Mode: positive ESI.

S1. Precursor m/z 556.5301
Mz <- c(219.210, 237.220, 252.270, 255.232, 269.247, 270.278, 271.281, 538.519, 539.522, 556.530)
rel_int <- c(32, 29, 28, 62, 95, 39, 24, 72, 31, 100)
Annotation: Ion formula C34H70NO4+; adduct and structure open. Retention 758 s.
Peak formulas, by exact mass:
219.210 C16H27+
237.220 C16H29O+
255.232 C16H31O2+
269.247 C17H33O2+
270.278 C17H36NO+
538.519 C34H68NO3+ (H2O lost)
556.530 precursor

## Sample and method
Sample origin: Homo sapiens
Mass spectrometer: maXis
Study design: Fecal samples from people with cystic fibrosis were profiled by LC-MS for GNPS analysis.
Material: feces
Clinical group: cystic fibrosis
Data set: CF Fecal study
Keywords: cystic fibrosis, fecal
